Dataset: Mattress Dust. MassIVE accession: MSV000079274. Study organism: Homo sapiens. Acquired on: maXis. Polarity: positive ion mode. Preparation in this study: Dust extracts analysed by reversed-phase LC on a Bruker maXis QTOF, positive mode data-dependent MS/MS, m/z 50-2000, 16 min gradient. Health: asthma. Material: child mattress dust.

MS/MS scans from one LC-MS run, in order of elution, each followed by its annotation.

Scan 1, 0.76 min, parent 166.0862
91.053 5 C7H7+ benzyl/tropylium
103.055 89 C8H7+
104.058 8
107.052 5
118.065 7 C8H8N+
119.073 6
120.081 100 C8H10N+ phenylalanine immonium
121.086 12
124.091 4
Which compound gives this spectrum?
[M+H]+ of C9H11NO2: Phenylalanine, NC(Cc1ccccc1)C(=O)O. Likely class: Carboxylic acids and derivatives. (p = 0.93).
Structure candidates for C9H11NO2 [M+H]+, most likely first: 93% Phenylalanine, NC(Cc1ccccc1)C(=O)O | 7% something else

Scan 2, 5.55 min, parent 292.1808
106.064 16 C7H8N+
144.082 8 C10H10N+
145.088 40
158.098 11
159.106 7
160.112 100 C11H14N+
161.114 9
171.092 8 C11H11N2+
186.113 5
277.162 7
292.181 5 C19H22N3+ precursor
What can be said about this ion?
Ion formula C19H22N3+; adduct and structure open. (p = 0.99).
Structure candidates for C19H22N3 [M]+, most likely first: 30% CN(N=CC1=[N+](C)c2ccccc2C1(C)C)c1ccccc1 | 70% something else

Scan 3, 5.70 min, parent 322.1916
108.055 11 C5H6N3+
109.064 5
121.052 9
122.057 11
136.076 63 C8H10NO+
137.080 9
144.080 7 C10H10N+
145.089 24
146.092 5
150.090 5 C9H12NO+
158.098 9 C11H12N+
159.102 7
160.112 100 C11H14N+
161.115 8
171.091 11 C11H11N2+
172.099 4
185.107 4 C12H13N2+
280.145 11 C17H18N3O+
307.168 7
322.191 9 C20H24N3O+ precursor
Best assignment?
Ion formula C20H24N3O+; adduct and structure open. (p = 1.00)

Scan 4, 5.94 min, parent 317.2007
144.081 4 C10H10N+
156.082 3
157.084 2
158.096 6 C11H12N+
169.089 4
170.095 11 C12H12N+
171.103 5
172.112 7 C12H14N+
173.113 3
272.134 3
287.154 31 C20H19N2+
288.157 6
302.178 100
303.180 17
304.183 5
317.201 41 C22H25N2+ precursor
Annotation?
Ion formula C22H25N2+; adduct and structure open. (p = 1.00).
Structure candidates, most likely first: 28% C[N+]1=C(C=C2Nc3ccccc3C2(C)C)C(C)(C)c2ccccc21 as [M+H]+ | 6% CN(C)c1ccc(C=CC=CC2=Nc3ccccc3C2(C)C)cc1 as [M+H]+ | 5% CC(C1=Nc2ccccc2C1(C)C)=C1Nc2ccccc2C1(C)C as [M+H]+ (in silico) | 61% something else

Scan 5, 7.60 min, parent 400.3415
146.079 3
281.248 100 C18H33O2+
282.277 40 C18H36NO+
283.284 9
357.147 4
400.344 14 C23H46NO4+ precursor
Best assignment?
Ion formula C23H46NO4+; adduct and structure open. (p = 0.99).
Structure candidates for C23H46NO4 [M]+, most likely first: 40% 2-[(3S)-3-acetyloxyhexadecanoyl]oxyethyl-trimethylazanium, CCCCCCCCCCCCCC(CC(=O)OCC[N+](C)(C)C)OC(C)=O | 60% something else

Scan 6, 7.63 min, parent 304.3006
91.055 21 C7H7+
92.059 3
212.237 100 C14H30N+
213.239 10
304.301 98 C21H38N+ precursor
Annotation?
Benzododecinium, CCCCCCCCCCCC[N+](C)(C)Cc1ccccc1 or a close isomer (C21H38N, [M]+). Likely class: Benzene and substituted derivatives. (p = 0.97).
Structure candidates for C21H38N [M]+, most likely first: 97% Benzododecinium, CCCCCCCCCCCC[N+](C)(C)Cc1ccccc1 | 3% something else

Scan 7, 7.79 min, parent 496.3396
104.106 20 C5H14NO+
125.000 9 C2H6O4P+
143.038 3
162.987 4
164.986 4
166.063 5 C5H13NO3P+
181.028 3
184.073 100 C5H15NO4P+
185.075 8
258.114 5
313.270 4
478.330 4
479.335 4
496.336 12 C24H51NO7P+ precursor
What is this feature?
Lipid: LPC 16:0 (C24H50NO7P, [M+H]+). Branching and the place of the chain on the backbone are not determined.

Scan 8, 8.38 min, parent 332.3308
91.056 18 C7H7+
240.268 97 C16H34N+
241.271 16
332.330 100 C23H42N+ precursor
What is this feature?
Benzyl-dimethyl-tetradecylammonium, CCCCCCCCCCCCCC[N+](C)(C)Cc1ccccc1 or a close isomer (C23H42N, [M]+). Likely class: Benzene and substituted derivatives. (p = 0.97).
Structure candidates for C23H42N [M]+, most likely first: 97% Benzyl-dimethyl-tetradecylammonium, CCCCCCCCCCCCCC[N+](C)(C)Cc1ccccc1 | 3% something else
